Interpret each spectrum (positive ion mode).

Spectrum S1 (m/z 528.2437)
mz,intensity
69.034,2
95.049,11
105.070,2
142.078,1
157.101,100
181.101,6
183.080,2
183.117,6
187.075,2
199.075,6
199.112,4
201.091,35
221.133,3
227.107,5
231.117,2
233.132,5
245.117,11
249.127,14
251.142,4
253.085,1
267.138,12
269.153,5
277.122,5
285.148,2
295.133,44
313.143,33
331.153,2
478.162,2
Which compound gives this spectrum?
Ion C25H38NO11+, likely [M+NH4]+ of C25H34O11; structure open. Estimated probability 1.00. Retention time: 4.5 min.
Annotated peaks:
  95.049 C6H7O+
  157.101 C12H13+
  181.101 C14H13+
  183.117 C14H15+
  199.075 C13H11O2+
  201.091 C13H13O2+
  227.107 C15H15O2+
  233.132 C18H17+
  245.117 C15H17O3+
  249.127 C18H17O+
  251.142 C18H19O+
  267.138 C18H19O2+
  269.153 C18H21O2+
  277.122 C19H17O2+

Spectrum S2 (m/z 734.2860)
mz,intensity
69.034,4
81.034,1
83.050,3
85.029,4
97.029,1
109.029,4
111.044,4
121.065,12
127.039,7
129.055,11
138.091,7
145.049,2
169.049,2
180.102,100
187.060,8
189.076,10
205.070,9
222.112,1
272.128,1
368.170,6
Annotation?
Level 4: C32H48NO18+. Retention time: 4.5 min.
Annotated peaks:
  85.029 C4H5O2+
  109.029 C6H5O2+
  111.044 C6H7O2+
  121.065 C8H9O+
  127.039 C6H7O3+
  129.055 C6H9O3+
  180.102 C10H14NO2+
  187.060 C8H11O5+
  189.076 C8H13O5+
  205.070 C8H13O6+
  368.170 C18H26NO7+

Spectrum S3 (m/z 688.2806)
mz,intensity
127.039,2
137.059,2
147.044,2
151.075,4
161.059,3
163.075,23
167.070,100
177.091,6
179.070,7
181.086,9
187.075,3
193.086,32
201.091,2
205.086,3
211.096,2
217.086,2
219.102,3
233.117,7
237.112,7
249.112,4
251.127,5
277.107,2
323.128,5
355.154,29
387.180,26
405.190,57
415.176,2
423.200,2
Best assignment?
Ion C31H46NO16+, likely [M+NH4]+ of C31H42O16; structure open. Class: Lignan glycosides. Estimated probability 0.98. Retention time: 4.5 min.
Annotated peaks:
  151.075 C9H11O2+
  163.075 C10H11O2+
  167.070 C9H11O3+
  177.091 C11H13O2+
  179.070 C10H11O3+
  181.086 C10H13O3+
  193.086 C11H13O3+
  233.117 C14H17O3+
  237.112 C13H17O4+
  249.112 C14H17O4+
  251.127 C14H19O4+
  323.128 C20H19O4+
  355.154 C21H23O5+
  387.180 C22H27O6+
  405.190 C22H29O7+

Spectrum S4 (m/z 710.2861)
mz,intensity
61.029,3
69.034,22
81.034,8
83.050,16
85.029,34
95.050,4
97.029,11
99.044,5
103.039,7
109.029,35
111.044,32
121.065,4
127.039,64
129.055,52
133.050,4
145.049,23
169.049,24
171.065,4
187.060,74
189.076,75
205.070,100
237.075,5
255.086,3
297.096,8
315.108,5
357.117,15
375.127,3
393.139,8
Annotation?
Ion C30H48NO18+, likely [M+NH4]+ of C30H44O18; structure open. Estimated probability 0.99. Retention time: 4.6 min.
Annotated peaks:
  69.034 C4H5O+
  81.034 C5H5O+
  83.050 C5H7O+
  85.029 C4H5O2+
  95.050 C6H7O+
  97.029 C5H5O2+
  99.044 C5H7O2+
  103.039 C4H7O3+
  109.029 C6H5O2+
  111.044 C6H7O2+
  127.039 C6H7O3+
  129.055 C6H9O3+
  145.049 C6H9O4+
  169.049 C8H9O4+
  171.065 C8H11O4+
  187.060 C8H11O5+
  189.076 C8H13O5+
  205.070 C8H13O6+
  237.075 C12H13O5+
  297.096 C14H17O7+
  315.108 C14H19O8+
  357.117 C16H21O9+
  393.139 C16H25O11+

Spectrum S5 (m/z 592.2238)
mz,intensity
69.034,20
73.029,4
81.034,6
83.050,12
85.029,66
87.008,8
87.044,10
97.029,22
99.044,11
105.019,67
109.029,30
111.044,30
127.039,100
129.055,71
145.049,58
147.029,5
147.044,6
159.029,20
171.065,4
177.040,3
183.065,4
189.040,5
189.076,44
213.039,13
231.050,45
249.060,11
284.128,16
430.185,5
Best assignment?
Ion C25H38NO15+, likely [M+NH4]+ of C25H34O15; structure open. Estimated probability 0.91. Retention time: 4.6 min.
Annotated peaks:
  69.034 C4H5O+
  81.034 C5H5O+
  83.050 C5H7O+
  85.029 C4H5O2+
  87.008 C3H3O3+
  87.044 C4H7O2+
  97.029 C5H5O2+
  99.044 C5H7O2+
  105.019 C3H5O4+
  109.029 C6H5O2+
  111.044 C6H7O2+
  127.039 C6H7O3+
  129.055 C6H9O3+
  145.049 C6H9O4+
  147.029 C5H7O5+
  147.044 C9H7O2+
  159.029 C6H7O5+
  189.040 C7H9O6+
  189.076 C8H13O5+
  213.039 C9H9O6+
  231.050 C9H11O7+
  249.060 C9H13O8+
  284.128 C17H18NO3+
  430.185 C23H28NO7+

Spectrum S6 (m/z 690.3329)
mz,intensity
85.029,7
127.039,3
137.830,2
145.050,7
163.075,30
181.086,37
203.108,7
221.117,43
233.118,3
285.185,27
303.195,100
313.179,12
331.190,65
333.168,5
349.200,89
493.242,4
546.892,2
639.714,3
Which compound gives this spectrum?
Ion C32H52NO15+, likely [M+NH4]+ of C32H48O15; structure open. Estimated probability 0.99. Retention time: 4.7 min.
Annotated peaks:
  85.029 C4H5O2+
  145.050 C6H9O4+
  163.075 C10H11O2+
  181.086 C10H13O3+
  203.108 C13H15O2+
  221.117 C13H17O3+
  285.185 C19H25O2+
  303.195 C19H27O3+
  313.179 C20H25O3+
  331.190 C20H27O4+
  333.168 C19H25O5+
  349.200 C20H29O5+
  493.242 C26H37O9+
Chance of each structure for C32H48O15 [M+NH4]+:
  11% CC(CO)c1cc2c(c(O)c1OC1OC(CO)C(O)C(O)C1O)C1(C)CCCC(C)(C(=O)OC3OC(CO)C(O)C(O)C3O)C1CC2
  89% none of these

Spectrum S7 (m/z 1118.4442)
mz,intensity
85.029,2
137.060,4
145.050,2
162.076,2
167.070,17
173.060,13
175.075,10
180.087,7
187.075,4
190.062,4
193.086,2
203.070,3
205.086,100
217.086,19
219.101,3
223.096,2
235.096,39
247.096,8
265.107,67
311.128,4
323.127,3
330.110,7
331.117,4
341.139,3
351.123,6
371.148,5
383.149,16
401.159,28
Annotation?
Ion C54H72NO24+, likely [2M+NH4]+ of C27H34O12; structure open. This ion alone may not settle the call. Estimated probability 0.93. Retention time: 4.7 min.
Annotated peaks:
  137.060 C8H9O2+
  167.070 C9H11O3+
  173.060 C11H9O2+
  175.075 C11H11O2+
  180.087 C6H14NO5+
  205.086 C12H13O3+
  217.086 C13H13O3+
  235.096 C13H15O4+
  247.096 C14H15O4+
  265.107 C14H17O5+
  311.128 C19H19O4+
  331.117 C18H19O6+
  351.123 C21H19O5+
  371.148 C21H23O6+
  383.149 C22H23O6+
  401.159 C22H25O7+

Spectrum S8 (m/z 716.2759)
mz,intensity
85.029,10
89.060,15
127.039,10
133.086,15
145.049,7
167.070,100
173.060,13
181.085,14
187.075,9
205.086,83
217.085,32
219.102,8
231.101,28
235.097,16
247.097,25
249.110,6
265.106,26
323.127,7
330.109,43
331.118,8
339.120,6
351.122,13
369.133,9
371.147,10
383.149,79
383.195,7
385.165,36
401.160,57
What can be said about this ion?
Ion C32H46NO17+, likely [M+NH4]+ of C32H42O17; structure open. Class: Lignan glycosides. Estimated probability 0.99. Retention time: 4.8 min.
Annotated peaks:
  85.029 C4H5O2+
  89.060 C4H9O2+
  127.039 C6H7O3+
  133.086 C6H13O3+
  145.049 C6H9O4+
  167.070 C9H11O3+
  173.060 C11H9O2+
  181.085 C10H13O3+
  187.075 C12H11O2+
  205.086 C12H13O3+
  217.085 C13H13O3+
  219.102 C13H15O3+
  231.101 C14H15O3+
  235.097 C13H15O4+
  247.097 C14H15O4+
  265.106 C14H17O5+
  323.127 C20H19O4+
  330.109 C18H18O6+•
  331.118 C18H19O6+
  351.122 C21H19O5+
  369.133 C21H21O6+
  383.149 C22H23O6+
  385.165 C22H25O6+
  401.160 C22H25O7+

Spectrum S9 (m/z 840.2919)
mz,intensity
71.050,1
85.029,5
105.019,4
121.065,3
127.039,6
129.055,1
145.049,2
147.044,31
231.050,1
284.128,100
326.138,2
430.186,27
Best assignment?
The ion is C38H50NO20+. Estimated probability 0.98. Retention time: 4.8 min.
Annotated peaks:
  85.029 C4H5O2+
  127.039 C6H7O3+
  147.044 C9H7O2+
  284.128 C17H18NO3+
  430.186 C23H28NO7+

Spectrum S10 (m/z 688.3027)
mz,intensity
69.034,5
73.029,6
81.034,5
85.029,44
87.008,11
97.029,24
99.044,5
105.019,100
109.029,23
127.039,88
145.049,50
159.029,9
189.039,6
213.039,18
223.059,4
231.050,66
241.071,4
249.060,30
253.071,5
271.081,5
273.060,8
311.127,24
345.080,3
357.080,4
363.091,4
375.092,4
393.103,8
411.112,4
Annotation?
Ion C28H50NO18+, likely [M+NH4]+ of C28H46O18; structure open. Estimated probability 0.96. Retention time: 4.8 min.
Annotated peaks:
  69.034 C4H5O+
  73.029 C3H5O2+
  81.034 C5H5O+
  85.029 C4H5O2+
  87.008 C3H3O3+
  97.029 C5H5O2+
  99.044 C5H7O2+
  105.019 C3H5O4+
  109.029 C6H5O2+
  127.039 C6H7O3+
  145.049 C6H9O4+
  159.029 C6H7O5+
  189.039 C7H9O6+
  213.039 C9H9O6+
  231.050 C9H11O7+
  249.060 C9H13O8+
  253.071 C12H13O6+
  271.081 C12H15O7+
  273.060 C11H13O8+
  311.127 C19H19O4+
  393.103 C15H21O12+
  411.112 C15H23O13+

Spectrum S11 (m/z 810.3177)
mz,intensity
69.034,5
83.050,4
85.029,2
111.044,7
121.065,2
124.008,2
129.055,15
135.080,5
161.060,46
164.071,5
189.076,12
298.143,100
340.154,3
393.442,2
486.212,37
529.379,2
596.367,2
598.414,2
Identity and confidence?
Ion C38H52NO18+, likely [M+H]+ of C38H51NO18; structure open. Estimated probability 0.98. Retention time: 4.8 min.
Annotated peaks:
  69.034 C4H5O+
  83.050 C5H7O+
  111.044 C6H7O2+
  129.055 C6H9O3+
  135.080 C9H11O+
  161.060 C10H9O2+
  164.071 C9H10NO2+
  189.076 C8H13O5+
  298.143 C18H20NO3+
  486.212 C26H32NO8+

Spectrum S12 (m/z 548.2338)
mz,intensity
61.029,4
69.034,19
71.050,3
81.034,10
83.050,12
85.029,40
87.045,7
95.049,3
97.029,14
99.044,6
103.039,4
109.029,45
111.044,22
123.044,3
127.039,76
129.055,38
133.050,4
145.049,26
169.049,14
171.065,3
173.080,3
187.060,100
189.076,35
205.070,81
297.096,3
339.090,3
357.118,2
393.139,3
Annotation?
Ion C24H38NO13+, likely [M+NH4]+ of C24H34O13; structure open. Estimated probability 0.99. Retention time: 4.9 min.
Annotated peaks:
  69.034 C4H5O+
  81.034 C5H5O+
  83.050 C5H7O+
  85.029 C4H5O2+
  87.045 C4H7O2+
  97.029 C5H5O2+
  99.044 C5H7O2+
  103.039 C4H7O3+
  109.029 C6H5O2+
  111.044 C6H7O2+
  127.039 C6H7O3+
  129.055 C6H9O3+
  133.050 C5H9O4+
  145.049 C6H9O4+
  169.049 C8H9O4+
  187.060 C8H11O5+
  189.076 C8H13O5+
  205.070 C8H13O6+

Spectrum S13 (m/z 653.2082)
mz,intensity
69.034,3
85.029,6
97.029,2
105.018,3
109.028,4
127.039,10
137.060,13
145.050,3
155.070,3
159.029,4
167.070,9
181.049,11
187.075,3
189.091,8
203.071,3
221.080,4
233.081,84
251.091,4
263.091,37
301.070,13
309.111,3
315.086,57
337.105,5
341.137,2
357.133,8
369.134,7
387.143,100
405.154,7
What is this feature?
Best ion formula, uncertain: C30H37O16+. Estimated probability 0.79. Retention time: 4.9 min.
Annotated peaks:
  85.029 C4H5O2+
  109.028 C6H5O2+
  127.039 C6H7O3+
  137.060 C8H9O2+
  167.070 C9H11O3+
  181.049 C9H9O4+
  189.091 C12H13O2+
  221.080 C12H13O4+
  233.081 C13H13O4+
  251.091 C13H15O5+
  263.091 C14H15O5+
  301.070 C16H13O6+
  315.086 C17H15O6+
  357.133 C20H21O6+
  369.134 C21H21O6+
  387.143 C21H23O7+
  405.154 C21H25O8+

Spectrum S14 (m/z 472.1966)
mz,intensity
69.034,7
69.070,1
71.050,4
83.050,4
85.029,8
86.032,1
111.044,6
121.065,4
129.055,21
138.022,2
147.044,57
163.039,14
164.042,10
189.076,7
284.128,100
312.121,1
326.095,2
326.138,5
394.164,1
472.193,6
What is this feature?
The ion is C25H30NO8+. Estimated probability 0.99. Retention time: 4.9 min.
Annotated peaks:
  69.034 C4H5O+
  71.050 C4H7O+
  85.029 C4H5O2+
  111.044 C6H7O2+
  129.055 C6H9O3+
  147.044 C9H7O2+
  163.039 C9H7O3+
  189.076 C8H13O5+
  284.128 C17H18NO3+
  326.138 C19H20NO4+
  472.193 C25H30NO8+ precursor

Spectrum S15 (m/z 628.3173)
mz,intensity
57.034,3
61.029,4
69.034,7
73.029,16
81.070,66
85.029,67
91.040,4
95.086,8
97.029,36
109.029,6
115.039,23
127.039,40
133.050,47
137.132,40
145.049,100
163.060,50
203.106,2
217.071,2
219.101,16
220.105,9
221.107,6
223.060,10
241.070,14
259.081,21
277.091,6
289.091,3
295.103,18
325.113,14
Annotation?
Ion C27H50NO15+, likely [M+NH4]+ of C27H46O15; structure open. Estimated probability 0.99. Retention time: 4.9 min.
Annotated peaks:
  69.034 C4H5O+
  73.029 C3H5O2+
  81.070 C6H9+
  85.029 C4H5O2+
  91.040 C3H7O3+
  95.086 C7H11+
  97.029 C5H5O2+
  109.029 C6H5O2+
  115.039 C5H7O3+
  127.039 C6H7O3+
  133.050 C5H9O4+
  137.132 C10H17+
  145.049 C6H9O4+
  163.060 C6H11O5+
  219.101 C13H15O3+
  223.060 C11H11O5+
  241.070 C11H13O6+
  259.081 C11H15O7+
  277.091 C11H17O8+
  295.103 C11H19O9+
  325.113 C12H21O10+

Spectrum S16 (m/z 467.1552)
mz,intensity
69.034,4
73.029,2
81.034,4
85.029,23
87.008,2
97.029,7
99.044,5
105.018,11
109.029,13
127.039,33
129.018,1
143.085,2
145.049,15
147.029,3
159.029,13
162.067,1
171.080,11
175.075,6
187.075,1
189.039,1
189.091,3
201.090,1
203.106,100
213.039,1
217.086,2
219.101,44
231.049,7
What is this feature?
The ion is C22H27O11+. Estimated probability 0.99. Retention time: 4.9 min.
Annotated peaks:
  85.029 C4H5O2+
  97.029 C5H5O2+
  99.044 C5H7O2+
  105.018 C3H5O4+
  109.029 C6H5O2+
  127.039 C6H7O3+
  145.049 C6H9O4+
  159.029 C6H7O5+
  171.080 C12H11O+
  175.075 C11H11O2+
  203.106 C13H15O2+
  219.101 C13H15O3+
  231.049 C9H11O7+

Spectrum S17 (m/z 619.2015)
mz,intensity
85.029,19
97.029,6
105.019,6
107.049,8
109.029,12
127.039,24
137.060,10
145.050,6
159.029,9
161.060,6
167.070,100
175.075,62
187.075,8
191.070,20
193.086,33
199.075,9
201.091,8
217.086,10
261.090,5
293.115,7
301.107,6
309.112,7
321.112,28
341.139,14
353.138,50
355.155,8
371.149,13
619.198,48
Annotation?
The ion is C30H35O14+. Estimated probability 0.94. Retention time: 4.9 min.
Annotated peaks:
  85.029 C4H5O2+
  97.029 C5H5O2+
  105.019 C3H5O4+
  107.049 C7H7O+
  109.029 C6H5O2+
  127.039 C6H7O3+
  137.060 C8H9O2+
  145.050 C6H9O4+
  159.029 C6H7O5+
  161.060 C10H9O2+
  167.070 C9H11O3+
  175.075 C11H11O2+
  187.075 C12H11O2+
  191.070 C11H11O3+
  193.086 C11H13O3+
  199.075 C13H11O2+
  201.091 C13H13O2+
  217.086 C13H13O3+
  261.090 C18H13O2+
  301.107 C17H17O5+
  309.112 C19H17O4+
  321.112 C20H17O4+
  341.139 C20H21O5+
  353.138 C21H21O5+
  355.155 C21H23O5+
  371.149 C21H23O6+
  619.198 C30H35O14+ precursor

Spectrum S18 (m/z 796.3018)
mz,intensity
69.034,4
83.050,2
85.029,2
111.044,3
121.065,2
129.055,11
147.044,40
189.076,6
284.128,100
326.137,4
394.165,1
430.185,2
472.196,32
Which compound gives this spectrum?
Ion C37H50NO18+, likely [M+H]+ of C37H49NO18; structure open. Estimated probability 0.98. Retention time: 4.9 min.
Annotated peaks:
  129.055 C6H9O3+
  147.044 C9H7O2+
  189.076 C8H13O5+
  284.128 C17H18NO3+
  326.137 C19H20NO4+
  472.196 C25H30NO8+

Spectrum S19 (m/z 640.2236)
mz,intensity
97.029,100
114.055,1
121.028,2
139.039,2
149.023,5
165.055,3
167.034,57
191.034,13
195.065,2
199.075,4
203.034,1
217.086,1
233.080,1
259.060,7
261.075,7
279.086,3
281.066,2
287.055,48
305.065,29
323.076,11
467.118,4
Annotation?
Ion C29H38NO15+, likely [M+NH4]+ of C29H34O15; structure open. Estimated probability 0.96. Retention time: 5.0 min.
Annotated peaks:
  97.029 C5H5O2+
  149.023 C8H5O3+
  167.034 C8H7O4+
  191.034 C10H7O4+
  259.060 C14H11O5+
  261.075 C14H13O5+
  287.055 C15H11O6+
  305.065 C15H13O7+
  323.076 C15H15O8+

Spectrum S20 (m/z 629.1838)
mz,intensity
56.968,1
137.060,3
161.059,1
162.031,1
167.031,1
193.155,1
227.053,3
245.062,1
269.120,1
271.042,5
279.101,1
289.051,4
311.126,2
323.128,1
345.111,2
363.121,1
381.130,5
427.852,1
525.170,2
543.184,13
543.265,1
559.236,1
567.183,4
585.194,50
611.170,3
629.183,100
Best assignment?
Ion C29H34NaO14+, likely [M+Na]+ of C29H34O14; structure open. Estimated probability 0.92. Retention time: 5.0 min.
Annotated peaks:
  137.060 C8H9O2+
  227.053 C8H12NaO6+
  271.042 C9H12NaO8+
  381.130 C20H22NaO6+
  543.184 C26H32NaO11+ (loss of C3H2O3)
  567.183 C28H32NaO11+ (loss of CH2O3)
  585.194 C28H34NaO12+ (loss of CO2)
  629.183 C29H34NaO14+ precursor

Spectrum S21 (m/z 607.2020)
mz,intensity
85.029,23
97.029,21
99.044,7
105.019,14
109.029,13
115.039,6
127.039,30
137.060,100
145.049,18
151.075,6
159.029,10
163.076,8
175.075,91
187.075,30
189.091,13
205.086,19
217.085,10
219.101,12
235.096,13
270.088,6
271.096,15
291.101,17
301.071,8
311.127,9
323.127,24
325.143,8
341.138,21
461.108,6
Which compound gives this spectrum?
Ion C29H35O14+, likely [M+H]+ of C29H34O14; structure open. Estimated probability 0.93. Retention time: 5.0 min.
Annotated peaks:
  85.029 C4H5O2+
  97.029 C5H5O2+
  99.044 C5H7O2+
  105.019 C3H5O4+
  109.029 C6H5O2+
  115.039 C5H7O3+
  127.039 C6H7O3+
  137.060 C8H9O2+
  145.049 C6H9O4+
  151.075 C9H11O2+
  159.029 C6H7O5+
  163.076 C10H11O2+
  175.075 C11H11O2+
  187.075 C12H11O2+
  189.091 C12H13O2+
  205.086 C12H13O3+
  217.085 C13H13O3+
  219.101 C13H15O3+
  235.096 C13H15O4+
  271.096 C16H15O4+
  291.101 C19H15O3+
  301.071 C16H13O6+
  311.127 C19H19O4+
  323.127 C20H19O4+
  325.143 C20H21O4+
  341.138 C20H21O5+
  461.108 C22H21O11+
Chance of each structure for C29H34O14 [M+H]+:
  15% COc1cc(C2OCC3C(c4ccc(OC5OC(COC(=O)CC(=O)O)C(O)C(O)C5O)c(OC)c4)OCC23)ccc1O (in silico)
  85% none of these

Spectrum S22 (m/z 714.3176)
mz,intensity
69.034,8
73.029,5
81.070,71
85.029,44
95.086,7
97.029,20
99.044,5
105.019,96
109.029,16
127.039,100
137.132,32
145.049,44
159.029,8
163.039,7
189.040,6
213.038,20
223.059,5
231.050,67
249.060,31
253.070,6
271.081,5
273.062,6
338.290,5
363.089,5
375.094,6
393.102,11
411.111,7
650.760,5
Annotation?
Ion C30H52NO18+, likely [M+NH4]+ of C30H48O18; structure open. Estimated probability 0.98. Retention time: 5.0 min.
Annotated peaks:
  69.034 C4H5O+
  73.029 C3H5O2+
  81.070 C6H9+
  85.029 C4H5O2+
  95.086 C7H11+
  97.029 C5H5O2+
  99.044 C5H7O2+
  105.019 C3H5O4+
  109.029 C6H5O2+
  127.039 C6H7O3+
  137.132 C10H17+
  145.049 C6H9O4+
  159.029 C6H7O5+
  163.039 C9H7O3+
  189.040 C7H9O6+
  231.050 C9H11O7+
  249.060 C9H13O8+
  253.070 C12H13O6+
  271.081 C12H15O7+
  273.062 C11H13O8+
  375.094 C15H19O11+
  393.102 C15H21O12+

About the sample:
Organism: Teucrium scorodonia
Acquired on: Orbitrap Fusion
Material: flower
Setting: botanical garden, adult live plants
Project: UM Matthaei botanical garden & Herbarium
